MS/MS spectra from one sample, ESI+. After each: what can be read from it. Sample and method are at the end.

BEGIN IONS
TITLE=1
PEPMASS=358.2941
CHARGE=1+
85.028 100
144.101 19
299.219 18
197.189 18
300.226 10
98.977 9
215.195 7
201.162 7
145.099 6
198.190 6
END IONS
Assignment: Lipid: CAR 13:0 (C20H39NO4, [M+H]+). Retention time: 5.7 min.
Annotated peaks: m/z 299.219 C17H31O4+ (C3H9N lost); m/z 197.189 C13H25O+ (C7H15NO3 lost); m/z 145.099 C11H13+; m/z 144.101 C7H14NO2+; m/z 85.028 C4H5O2+

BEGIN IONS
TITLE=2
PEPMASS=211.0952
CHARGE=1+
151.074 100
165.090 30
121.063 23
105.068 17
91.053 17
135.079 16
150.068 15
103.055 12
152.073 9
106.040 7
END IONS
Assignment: C11H15O4+; most likely C11H14O4 as [M+H]+. No structure assigned. Retention time: 4.1 min.
Ranked candidates for C11H14O4 [M+H]+: 3-(3,5-dimethoxyphenyl)propanoic acid, COc1cc(CCC(=O)O)cc(OC)c1 (0.26); COc1ccc(CCC(=O)O)cc1OC (0.08); none of these (0.66)
Annotated peaks: m/z 165.090 C10H13O2+ (CH2O2 lost); m/z 151.074 C9H11O2+ (C2H4O2 lost); m/z 135.079 C9H11O+ (C2H4O3 lost); m/z 121.063 C8H9O+ (C3H6O3 lost); m/z 105.068 C8H9+ (C3H6O4 lost); m/z 103.055 C8H7+ (C3H8O4 lost); m/z 91.053 C7H7+ (C4H8O4 lost)

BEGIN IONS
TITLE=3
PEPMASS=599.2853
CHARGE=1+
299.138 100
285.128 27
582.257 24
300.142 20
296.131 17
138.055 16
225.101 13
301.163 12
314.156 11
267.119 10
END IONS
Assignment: C34H39N4O6+; most likely C34H38N4O6 as [M+H]+. No structure assigned. Retention time: 4.7 min.
Annotated peaks: m/z 582.257 C34H36N3O6+ (NH3 lost); m/z 299.138 C17H19N2O3+; m/z 285.128 C21H17O+; m/z 267.119 C14H19O5+; m/z 225.101 C14H13N2O+; m/z 138.055 C7H8NO2+

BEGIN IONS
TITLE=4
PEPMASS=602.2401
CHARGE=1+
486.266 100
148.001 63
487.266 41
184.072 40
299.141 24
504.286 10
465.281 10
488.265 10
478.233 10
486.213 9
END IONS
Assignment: [M+Na]+ of C26H45NO9S2; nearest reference CC12CCC3C(C(O)CC4CC(OS(=O)(=O)O)CCC43C)C1CCC2C(C)CCC(=O)NCCS(=O)(=O)O, or a close isomer. Alternative with the same formula: CC(CCC(=O)NCCS(=O)(=O)O)C1CCC2C3CCC4CC(OS(=O)(=O)O)CCC4(C)C3CC(O)C12C. Retention time: 5.0 min.

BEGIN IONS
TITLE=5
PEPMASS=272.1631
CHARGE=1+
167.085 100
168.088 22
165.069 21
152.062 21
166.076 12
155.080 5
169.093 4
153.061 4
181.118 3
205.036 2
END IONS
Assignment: The ion is C17H22NO2+. Retention time: 4.2 min.
Annotated peaks: m/z 167.085 C13H11+ (C4H11NO2 lost)

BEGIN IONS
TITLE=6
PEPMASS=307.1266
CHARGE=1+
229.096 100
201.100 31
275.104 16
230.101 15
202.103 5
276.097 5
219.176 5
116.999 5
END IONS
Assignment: The ion is C15H19N2O5+. Retention time: 4.4 min.
Annotated peaks: m/z 275.104 C14H15N2O4+ (CH4O lost); m/z 229.096 C13H13N2O2+ (C2H6O3 lost); m/z 201.100 C12H13N2O+ (C3H6O4 lost)

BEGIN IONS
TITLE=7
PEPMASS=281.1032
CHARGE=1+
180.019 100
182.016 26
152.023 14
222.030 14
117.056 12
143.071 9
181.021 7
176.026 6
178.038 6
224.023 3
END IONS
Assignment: The ion is C14H18ClN2O2+. Class: Carboxylic acids and derivatives. Retention time: 3.0 min.
Annotated peaks: m/z 222.030 C11H9ClNO2+ (C3H9N lost); m/z 180.019 C9H7ClNO+ (C5H11NO lost); m/z 176.026 C10H7ClN+ (C4H11NO2 lost)

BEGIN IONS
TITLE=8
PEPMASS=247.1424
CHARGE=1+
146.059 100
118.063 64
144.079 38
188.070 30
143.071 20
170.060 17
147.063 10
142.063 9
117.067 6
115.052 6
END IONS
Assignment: The ion is C14H19N2O2+. Class: Carboxylic acids and derivatives. Retention time: 1.3 min.
Annotated peaks: m/z 188.070 C11H10NO2+ (C3H9N lost); m/z 170.060 C11H8NO+ (C3H11NO lost); m/z 146.059 C9H8NO+ (C5H11NO lost); m/z 144.079 C10H10N+ (C4H9NO2 lost); m/z 142.063 C10H8N+ (C4H11NO2 lost); m/z 118.063 C8H8N+ (C6H11NO2 lost); m/z 115.052 C9H7+ (C5H12N2O2 lost)

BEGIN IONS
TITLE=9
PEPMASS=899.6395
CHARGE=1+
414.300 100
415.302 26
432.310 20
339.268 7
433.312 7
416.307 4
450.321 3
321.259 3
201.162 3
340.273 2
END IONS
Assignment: The ion is C52H87N2O10+. Retention time: 5.3 min.
Ranked candidates for C26H43NO5 [2M+H]+: Glycoursodeoxycholic acid, CC(CCC(=O)NCC(=O)O)C1CCC2C3C(O)CC4CC(O)CCC4(C)C3CCC12C (0.30); glycodeoxycholic acid, CC(CCC(=O)NCC(=O)O)C1CCC2C3CCC4CC(O)CCC4(C)C3CC(O)C12C (0.06); Glycohyodeoxycholic acid, CC(CCC(=O)NCC(=O)O)C1CCC2C3CC(O)C4CC(O)CCC4(C)C3CCC12C (0.05); none of these (0.59)
Annotated peaks: m/z 432.310 C26H42NO4+; m/z 414.300 C26H40NO3+; m/z 339.268 C24H35O+

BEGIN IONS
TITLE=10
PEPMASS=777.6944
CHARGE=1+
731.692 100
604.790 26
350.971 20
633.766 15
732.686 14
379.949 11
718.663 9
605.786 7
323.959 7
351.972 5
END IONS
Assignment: The ion is C47H94NaO6+. Class: Carboxylic acids and derivatives. Retention time: 4.7 min.
Annotated peaks: m/z 731.692 C46H92NaO4+ (CH2O2 lost)

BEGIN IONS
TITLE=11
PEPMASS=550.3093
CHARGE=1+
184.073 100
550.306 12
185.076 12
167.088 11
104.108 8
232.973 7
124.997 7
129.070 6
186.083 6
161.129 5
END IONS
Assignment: The ion is C26H49NO9P+. Retention time: 5.1 min.
Annotated peaks: m/z 550.306 C26H49NO9P+ precursor; m/z 129.070 C10H9+; m/z 124.997 C2H6O4P+; m/z 104.108 C5H14NO+

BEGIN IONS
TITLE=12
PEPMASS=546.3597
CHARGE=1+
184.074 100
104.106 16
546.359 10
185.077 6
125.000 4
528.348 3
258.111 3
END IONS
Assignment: The ion is C28H53NO7P+. Retention time: 6.6 min.
Annotated peaks: m/z 546.359 C28H53NO7P+ precursor; m/z 125.000 C2H6O4P+; m/z 104.106 C5H14NO+

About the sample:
Organism or sample type: Homo sapiens
MS platform: maXis
This injection: material: plasma
Project: S aureus infection biomarkers
Tags: GNPS, Metabolomics, plasma, human
